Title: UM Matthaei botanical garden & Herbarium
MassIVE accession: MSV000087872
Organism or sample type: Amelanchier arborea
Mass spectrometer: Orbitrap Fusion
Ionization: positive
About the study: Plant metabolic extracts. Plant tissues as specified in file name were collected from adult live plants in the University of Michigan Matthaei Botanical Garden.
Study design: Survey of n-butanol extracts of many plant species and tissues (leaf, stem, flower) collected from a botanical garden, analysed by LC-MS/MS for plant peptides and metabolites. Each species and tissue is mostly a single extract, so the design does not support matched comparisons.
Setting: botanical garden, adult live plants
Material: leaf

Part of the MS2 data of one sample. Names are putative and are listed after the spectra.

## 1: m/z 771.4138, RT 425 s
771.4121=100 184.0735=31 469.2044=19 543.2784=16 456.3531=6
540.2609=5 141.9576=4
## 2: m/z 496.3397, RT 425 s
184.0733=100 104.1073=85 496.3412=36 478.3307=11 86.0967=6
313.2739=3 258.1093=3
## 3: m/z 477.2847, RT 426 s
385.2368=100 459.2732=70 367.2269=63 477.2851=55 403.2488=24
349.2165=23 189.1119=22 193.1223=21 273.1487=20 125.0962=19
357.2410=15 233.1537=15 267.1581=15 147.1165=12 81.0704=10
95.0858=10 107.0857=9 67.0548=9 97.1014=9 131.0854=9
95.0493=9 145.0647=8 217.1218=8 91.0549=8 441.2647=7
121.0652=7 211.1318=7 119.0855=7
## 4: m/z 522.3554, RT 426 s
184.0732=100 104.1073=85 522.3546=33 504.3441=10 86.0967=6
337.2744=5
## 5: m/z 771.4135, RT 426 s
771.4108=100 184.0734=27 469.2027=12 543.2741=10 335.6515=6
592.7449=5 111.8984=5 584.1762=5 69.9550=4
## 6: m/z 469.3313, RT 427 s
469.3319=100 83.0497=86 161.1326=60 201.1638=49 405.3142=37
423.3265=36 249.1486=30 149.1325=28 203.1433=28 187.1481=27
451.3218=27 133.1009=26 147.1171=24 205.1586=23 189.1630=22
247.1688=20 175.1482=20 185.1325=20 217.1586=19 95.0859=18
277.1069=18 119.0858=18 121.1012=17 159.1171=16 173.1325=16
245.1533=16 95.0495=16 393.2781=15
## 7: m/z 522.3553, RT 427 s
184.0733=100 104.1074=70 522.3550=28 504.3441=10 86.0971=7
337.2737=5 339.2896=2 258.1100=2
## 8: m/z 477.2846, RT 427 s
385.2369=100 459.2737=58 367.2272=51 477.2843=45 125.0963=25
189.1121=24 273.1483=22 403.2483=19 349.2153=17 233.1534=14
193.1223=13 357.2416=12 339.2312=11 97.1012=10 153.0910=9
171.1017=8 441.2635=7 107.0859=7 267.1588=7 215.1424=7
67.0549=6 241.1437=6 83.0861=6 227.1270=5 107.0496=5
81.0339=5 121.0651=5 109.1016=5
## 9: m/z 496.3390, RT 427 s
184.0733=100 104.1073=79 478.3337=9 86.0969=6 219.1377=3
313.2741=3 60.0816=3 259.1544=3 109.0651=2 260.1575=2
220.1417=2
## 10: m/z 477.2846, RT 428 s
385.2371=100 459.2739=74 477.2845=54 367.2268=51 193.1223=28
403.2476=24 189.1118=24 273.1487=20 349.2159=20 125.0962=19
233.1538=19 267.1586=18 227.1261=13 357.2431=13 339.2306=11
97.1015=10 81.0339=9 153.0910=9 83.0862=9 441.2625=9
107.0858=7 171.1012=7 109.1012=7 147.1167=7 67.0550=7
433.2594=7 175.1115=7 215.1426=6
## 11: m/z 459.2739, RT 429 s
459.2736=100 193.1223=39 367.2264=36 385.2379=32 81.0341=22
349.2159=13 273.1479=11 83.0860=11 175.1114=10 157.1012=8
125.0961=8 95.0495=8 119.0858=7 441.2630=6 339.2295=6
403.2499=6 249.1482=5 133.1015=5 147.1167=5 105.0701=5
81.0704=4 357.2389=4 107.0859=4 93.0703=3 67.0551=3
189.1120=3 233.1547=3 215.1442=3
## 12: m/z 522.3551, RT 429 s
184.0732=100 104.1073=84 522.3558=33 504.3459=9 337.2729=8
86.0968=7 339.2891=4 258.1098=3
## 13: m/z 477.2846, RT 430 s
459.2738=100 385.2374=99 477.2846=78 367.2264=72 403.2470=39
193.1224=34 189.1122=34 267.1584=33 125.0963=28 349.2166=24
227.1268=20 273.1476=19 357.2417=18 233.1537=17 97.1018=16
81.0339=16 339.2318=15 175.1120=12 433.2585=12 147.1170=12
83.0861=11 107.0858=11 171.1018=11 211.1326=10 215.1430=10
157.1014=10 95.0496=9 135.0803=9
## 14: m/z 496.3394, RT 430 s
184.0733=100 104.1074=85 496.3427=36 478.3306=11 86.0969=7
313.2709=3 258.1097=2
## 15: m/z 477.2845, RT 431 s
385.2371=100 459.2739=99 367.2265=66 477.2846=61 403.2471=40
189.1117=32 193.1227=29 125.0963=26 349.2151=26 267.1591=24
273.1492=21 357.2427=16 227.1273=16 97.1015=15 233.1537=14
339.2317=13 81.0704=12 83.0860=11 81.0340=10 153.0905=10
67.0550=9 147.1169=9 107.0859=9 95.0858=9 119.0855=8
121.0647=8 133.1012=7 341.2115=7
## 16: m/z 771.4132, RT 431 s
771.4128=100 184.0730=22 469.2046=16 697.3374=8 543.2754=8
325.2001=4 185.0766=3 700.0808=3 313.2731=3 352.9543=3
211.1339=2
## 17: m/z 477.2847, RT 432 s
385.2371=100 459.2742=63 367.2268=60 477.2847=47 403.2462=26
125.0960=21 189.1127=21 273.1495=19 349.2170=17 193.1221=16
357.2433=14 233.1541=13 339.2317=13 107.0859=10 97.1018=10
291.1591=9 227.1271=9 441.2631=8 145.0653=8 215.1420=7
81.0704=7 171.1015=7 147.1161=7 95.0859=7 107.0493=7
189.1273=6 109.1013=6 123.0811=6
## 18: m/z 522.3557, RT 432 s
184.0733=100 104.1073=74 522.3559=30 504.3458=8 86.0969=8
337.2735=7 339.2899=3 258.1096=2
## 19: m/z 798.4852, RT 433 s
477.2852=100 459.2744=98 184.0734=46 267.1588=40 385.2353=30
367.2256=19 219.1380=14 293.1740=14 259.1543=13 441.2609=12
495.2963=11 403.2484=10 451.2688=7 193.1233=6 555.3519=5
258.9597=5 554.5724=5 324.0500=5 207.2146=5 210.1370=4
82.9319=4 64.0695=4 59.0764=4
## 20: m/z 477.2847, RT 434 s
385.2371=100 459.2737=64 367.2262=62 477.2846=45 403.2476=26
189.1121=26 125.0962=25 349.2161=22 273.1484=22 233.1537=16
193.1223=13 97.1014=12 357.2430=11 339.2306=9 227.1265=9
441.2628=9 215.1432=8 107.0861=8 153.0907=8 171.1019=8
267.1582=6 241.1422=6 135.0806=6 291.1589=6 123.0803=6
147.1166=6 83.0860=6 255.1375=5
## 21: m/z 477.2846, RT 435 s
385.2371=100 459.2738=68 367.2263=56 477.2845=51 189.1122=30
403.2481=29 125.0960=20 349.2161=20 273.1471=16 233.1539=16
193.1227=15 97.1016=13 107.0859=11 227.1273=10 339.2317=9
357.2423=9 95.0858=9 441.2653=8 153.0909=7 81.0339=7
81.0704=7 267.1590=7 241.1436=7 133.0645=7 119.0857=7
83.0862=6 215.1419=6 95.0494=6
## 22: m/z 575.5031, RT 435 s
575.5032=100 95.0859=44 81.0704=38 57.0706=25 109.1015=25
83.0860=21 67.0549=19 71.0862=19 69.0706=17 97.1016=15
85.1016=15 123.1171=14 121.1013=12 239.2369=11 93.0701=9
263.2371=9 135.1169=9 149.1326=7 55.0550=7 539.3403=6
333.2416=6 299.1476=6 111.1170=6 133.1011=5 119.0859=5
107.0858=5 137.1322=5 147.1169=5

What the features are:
1 (771.4138): No confident match or formula.
2 (496.3397): Fragments are those of a lysophosphatidylcholine. Mass fits LPC 16:0, C24H50NO7P, as [M+H]+. The spectrum gives chain length, not branching or attachment site.
Peaks:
- 496.3412: C24H51NO7P+ precursor
- 478.3307: C24H49NO6P+ (H2O lost)
- 184.0733: C5H15NO4P+
- 104.1073: C5H14NO+
- 86.0967: C5H12N+
3 (477.2847): Composition C27H41O7+; not identified further. (p = 0.99).
Peaks:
- 477.2851: C27H41O7+ precursor
- 459.2732: C27H39O6+ (H2O lost)
- 441.2647: C27H37O5+ (2 H2O lost)
- 403.2488: C24H35O5+ (C3H6O2 lost)
- 385.2368: C24H33O4+ (C3H8O3 lost)
- 367.2269: C24H31O3+
- 349.2165: C24H29O2+
- 273.1487: C17H21O3+
- 233.1537: C15H21O2+
- 217.1218: C14H17O2+
- 193.1223: C12H17O2+
- 189.1119: C9H17O4+
- 147.1165: C11H15+
- 145.0647: C10H9O+
- 131.0854: C10H11+
- 125.0962: C8H13O+
- 121.0652: C8H9O+
- 119.0855: C9H11+
- 107.0857: C8H11+
- 97.1014: C7H13+
- 95.0858: C7H11+
- 95.0493: C6H7O+
- 91.0549: C7H7+
- 81.0704: C6H9+
- 67.0548: C5H7+
4 (522.3554): LPC 18:1, C26H52NO7P, [M+H]+; lysophosphatidylcholine by its class-specific fragments. Double-bond position and branching are not determined.
Peaks:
- 522.3546: C26H53NO7P+ precursor
- 504.3441: C26H51NO6P+ (H2O lost)
- 337.2744: C21H37O3+
- 184.0732: C5H15NO4P+
- 104.1073: C5H14NO+
- 86.0967: C5H12N+
5 (771.4135): No annotation.
6 (469.3313): Composition C30H45O4+; not identified further. Class: Prenol lipids. (p = 1.00).
Peaks:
- 469.3319: C30H45O4+ precursor
- 451.3218: C30H43O3+ (H2O lost)
- 423.3265: C29H43O2+ (CH2O2 lost)
- 405.3142: C29H41O+ (CH2O2 + H2O lost)
- 393.2781: C27H37O2+ (C3H8O2 lost)
- 249.1486: C15H21O3+
- 247.1688: C16H23O2+
- 245.1533: C16H21O2+
- 217.1586: C15H21O+
- 205.1586: C14H21O+
- 203.1433: C14H19O+
- 201.1638: C15H21+
- 189.1630: C14H21+
- 187.1481: C14H19+
- 185.1325: C14H17+
- 175.1482: C13H19+
- 173.1325: C13H17+
- 161.1326: C12H17+
- 159.1171: C12H15+
- 149.1325: C11H17+
- 147.1171: C11H15+
- 133.1009: C10H13+
- 121.1012: C9H13+
- 119.0858: C9H11+
- 95.0859: C7H11+
- 95.0495: C6H7O+
- 83.0497: C5H7O+
7 (522.3553): LPC 18:1, C26H52NO7P, [M+H]+; lysophosphatidylcholine by its class-specific fragments.
Peaks:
- 522.3550: C26H53NO7P+ precursor
- 504.3441: C26H51NO6P+ (H2O lost)
- 337.2737: C21H37O3+
- 184.0733: C5H15NO4P+
- 104.1074: C5H14NO+
- 86.0971: C5H12N+
8 (477.2846): Composition C27H41O7+; not identified further. (p = 0.99).
Peaks:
- 477.2843: C27H41O7+ precursor
- 459.2737: C27H39O6+ (H2O lost)
- 441.2635: C27H37O5+ (2 H2O lost)
- 403.2483: C24H35O5+ (C3H6O2 lost)
- 385.2369: C24H33O4+ (C3H8O3 lost)
- 367.2272: C24H31O3+
- 357.2416: C23H33O3+
- 349.2153: C24H29O2+
- 339.2312: C23H31O2+
- 273.1483: C17H21O3+
- 267.1588: C15H23O4+
- 241.1437: C13H21O4+
- 233.1534: C15H21O2+
- 227.1270: C12H19O4+
- 215.1424: C15H19O+
- 193.1223: C12H17O2+
- 189.1121: C9H17O4+
- 171.1017: C9H15O3+
- 153.0910: C9H13O2+
- 125.0963: C8H13O+
- 121.0651: C8H9O+
- 109.1016: C8H13+
- 107.0859: C8H11+
- 107.0496: C7H7O+
- 97.1012: C7H13+
- 83.0861: C6H11+
- 81.0339: C5H5O+
- 67.0549: C5H7+
9 (496.3390): Fragments are those of a lysophosphatidylcholine. Mass fits LPC 16:0, C24H50NO7P, as [M+H]+. The spectrum gives chain length, not branching or attachment site.
Peaks:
- 184.0733: C5H15NO4P+
- 104.1073: C5H14NO+
- 86.0969: C5H12N+
10 (477.2846): Composition C27H41O7+; not identified further.
Peaks:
- 477.2845: C27H41O7+ precursor
- 459.2739: C27H39O6+ (H2O lost)
- 441.2625: C27H37O5+ (2 H2O lost)
- 433.2594: C25H37O6+ (C2H4O lost)
- 403.2476: C24H35O5+ (C3H6O2 lost)
- 385.2371: C24H33O4+ (C3H8O3 lost)
- 367.2268: C24H31O3+
- 357.2431: C23H33O3+
- 349.2159: C24H29O2+
- 273.1487: C17H21O3+
- 267.1586: C15H23O4+
- 233.1538: C15H21O2+
- 215.1426: C15H19O+
- 193.1223: C12H17O2+
- 189.1118: C9H17O4+
- 175.1115: C12H15O+
- 171.1012: C9H15O3+
- 153.0910: C9H13O2+
- 147.1167: C11H15+
- 125.0962: C8H13O+
- 109.1012: C8H13+
- 107.0858: C8H11+
- 97.1015: C7H13+
- 83.0862: C6H11+
- 81.0339: C5H5O+
- 67.0550: C5H7+
11 (459.2739): Composition C27H39O6+; not identified further. (p = 0.96).
Peaks:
- 459.2736: C27H39O6+ precursor
- 441.2630: C27H37O5+ (H2O lost)
- 385.2379: C24H33O4+ (C3H6O2 lost)
- 367.2264: C24H31O3+ (C3H8O3 lost)
- 349.2159: C24H29O2+
- 273.1479: C17H21O3+
- 249.1482: C15H21O3+
- 193.1223: C12H17O2+
- 189.1120: C9H17O4+
- 175.1114: C12H15O+
- 157.1012: C12H13+
- 147.1167: C11H15+
- 133.1015: C10H13+
- 125.0961: C8H13O+
- 119.0858: C9H11+
- 107.0859: C8H11+
- 105.0701: C8H9+
- 95.0495: C6H7O+
- 93.0703: C7H9+
- 83.0860: C6H11+
- 81.0704: C6H9+
- 81.0341: C5H5O+
- 67.0551: C5H7+
12 (522.3551): Level 3: LPC 18:1 | C26H52NO7P | [M+H]+.
Peaks:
- 522.3558: C26H53NO7P+ precursor
- 504.3459: C26H51NO6P+ (H2O lost)
- 337.2729: C21H37O3+
- 184.0732: C5H15NO4P+
- 104.1073: C5H14NO+
- 86.0968: C5H12N+
13 (477.2846): Composition C27H41O7+; not identified further.
Peaks:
- 477.2846: C27H41O7+ precursor
- 459.2738: C27H39O6+ (H2O lost)
- 433.2585: C25H37O6+ (C2H4O lost)
- 403.2470: C24H35O5+ (C3H6O2 lost)
- 385.2374: C24H33O4+ (C3H8O3 lost)
- 367.2264: C24H31O3+
- 357.2417: C23H33O3+
- 349.2166: C24H29O2+
- 339.2318: C23H31O2+
- 273.1476: C17H21O3+
- 267.1584: C15H23O4+
- 233.1537: C15H21O2+
- 215.1430: C15H19O+
- 211.1326: C12H19O3+
- 193.1224: C12H17O2+
- 189.1122: C9H17O4+
- 175.1120: C12H15O+
- 171.1018: C9H15O3+
- 157.1014: C12H13+
- 147.1170: C11H15+
- 135.0803: C9H11O+
- 125.0963: C8H13O+
- 107.0858: C8H11+
- 97.1018: C7H13+
- 95.0496: C6H7O+
- 83.0861: C6H11+
- 81.0339: C5H5O+
14 (496.3394): Level 3: LPC 16:0 | C24H50NO7P | [M+H]+.
Peaks:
- 496.3427: C24H51NO7P+ precursor
- 478.3306: C24H49NO6P+ (H2O lost)
- 184.0733: C5H15NO4P+
- 104.1074: C5H14NO+
- 86.0969: C5H12N+
15 (477.2845): Composition C27H41O7+; not identified further. (p = 0.99).
Peaks:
- 477.2846: C27H41O7+ precursor
- 459.2739: C27H39O6+ (H2O lost)
- 403.2471: C24H35O5+ (C3H6O2 lost)
- 385.2371: C24H33O4+ (C3H8O3 lost)
- 367.2265: C24H31O3+
- 357.2427: C23H33O3+
- 349.2151: C24H29O2+
- 341.2115: C22H29O3+
- 339.2317: C23H31O2+
- 273.1492: C17H21O3+
- 267.1591: C15H23O4+
- 233.1537: C15H21O2+
- 227.1273: C12H19O4+
- 193.1227: C12H17O2+
- 189.1117: C9H17O4+
- 153.0905: C9H13O2+
- 147.1169: C11H15+
- 133.1012: C10H13+
- 125.0963: C8H13O+
- 121.0647: C8H9O+
- 119.0855: C9H11+
- 107.0859: C8H11+
- 97.1015: C7H13+
- 95.0858: C7H11+
- 83.0860: C6H11+
- 81.0704: C6H9+
- 81.0340: C5H5O+
- 67.0550: C5H7+
16 (771.4132): No confident match or formula.
17 (477.2847): Composition C27H41O7+; not identified further.
Peaks:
- 477.2847: C27H41O7+ precursor
- 459.2742: C27H39O6+ (H2O lost)
- 441.2631: C27H37O5+ (2 H2O lost)
- 385.2371: C24H33O4+ (C3H8O3 lost)
- 367.2268: C24H31O3+
- 357.2433: C23H33O3+
- 349.2170: C24H29O2+
- 339.2317: C23H31O2+
- 291.1591: C17H23O4+
- 273.1495: C17H21O3+
- 233.1541: C15H21O2+
- 227.1271: C12H19O4+
- 193.1221: C12H17O2+
- 189.1273: C13H17O+
- 189.1127: C9H17O4+
- 171.1015: C9H15O3+
- 147.1161: C11H15+
- 145.0653: C10H9O+
- 125.0960: C8H13O+
- 123.0811: C8H11O+
- 109.1013: C8H13+
- 107.0859: C8H11+
- 107.0493: C7H7O+
- 97.1018: C7H13+
- 95.0859: C7H11+
- 81.0704: C6H9+
18 (522.3557): Level 3: LPC 18:1 | C26H52NO7P | [M+H]+.
Peaks:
- 522.3559: C26H53NO7P+ precursor
- 504.3458: C26H51NO6P+ (H2O lost)
- 337.2735: C21H37O3+
- 184.0733: C5H15NO4P+
- 104.1073: C5H14NO+
- 86.0969: C5H12N+
19 (798.4852): Unassigned.
20 (477.2847): Composition C27H41O7+; not identified further. (p = 0.99).
Peaks:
- 477.2846: C27H41O7+ precursor
- 459.2737: C27H39O6+ (H2O lost)
- 441.2628: C27H37O5+ (2 H2O lost)
- 403.2476: C24H35O5+ (C3H6O2 lost)
- 385.2371: C24H33O4+ (C3H8O3 lost)
- 367.2262: C24H31O3+
- 357.2430: C23H33O3+
- 349.2161: C24H29O2+
- 291.1589: C17H23O4+
- 273.1484: C17H21O3+
- 267.1582: C15H23O4+
- 255.1375: C17H19O2+
- 233.1537: C15H21O2+
- 215.1432: C15H19O+
- 193.1223: C12H17O2+
- 189.1121: C9H17O4+
- 171.1019: C9H15O3+
- 153.0907: C9H13O2+
- 147.1166: C11H15+
- 135.0806: C9H11O+
- 125.0962: C8H13O+
- 123.0803: C8H11O+
- 107.0861: C8H11+
- 97.1014: C7H13+
- 83.0860: C6H11+
21 (477.2846): Composition C27H41O7+; not identified further.
Peaks:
- 477.2845: C27H41O7+ precursor
- 459.2738: C27H39O6+ (H2O lost)
- 441.2653: C27H37O5+ (2 H2O lost)
- 403.2481: C24H35O5+ (C3H6O2 lost)
- 385.2371: C24H33O4+ (C3H8O3 lost)
- 367.2263: C24H31O3+
- 357.2423: C23H33O3+
- 349.2161: C24H29O2+
- 339.2317: C23H31O2+
- 267.1590: C15H23O4+
- 241.1436: C13H21O4+
- 233.1539: C15H21O2+
- 227.1273: C12H19O4+
- 193.1227: C12H17O2+
- 189.1122: C9H17O4+
- 153.0909: C9H13O2+
- 133.0645: C9H9O+
- 125.0960: C8H13O+
- 119.0857: C9H11+
- 107.0859: C8H11+
- 97.1016: C7H13+
- 95.0858: C7H11+
- 95.0494: C6H7O+
- 83.0862: C6H11+
- 81.0704: C6H9+
- 81.0339: C5H5O+
22 (575.5031): Likely formula C37H68O5 ([M+H-H2O]+, ion C37H67O4+). Class: Glycerolipids. (p = 0.94).
Peaks:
- 575.5032: C37H67O4+ precursor
- 333.2416: C21H33O3+
- 263.2371: C18H31O+
- 239.2369: C16H31O+
- 149.1326: C11H17+
- 147.1169: C11H15+
- 137.1322: C10H17+
- 135.1169: C10H15+
- 133.1011: C10H13+
- 123.1171: C9H15+
- 121.1013: C9H13+
- 119.0859: C9H11+
- 111.1170: C8H15+
- 109.1015: C8H13+
- 107.0858: C8H11+
- 97.1016: C7H13+
- 95.0859: C7H11+
- 93.0701: C7H9+
- 85.1016: C6H13+
- 83.0860: C6H11+
- 81.0704: C6H9+
- 71.0862: C5H11+
- 69.0706: C5H9+
- 67.0549: C5H7+
- 57.0706: C4H9+
- 55.0550: C4H7+
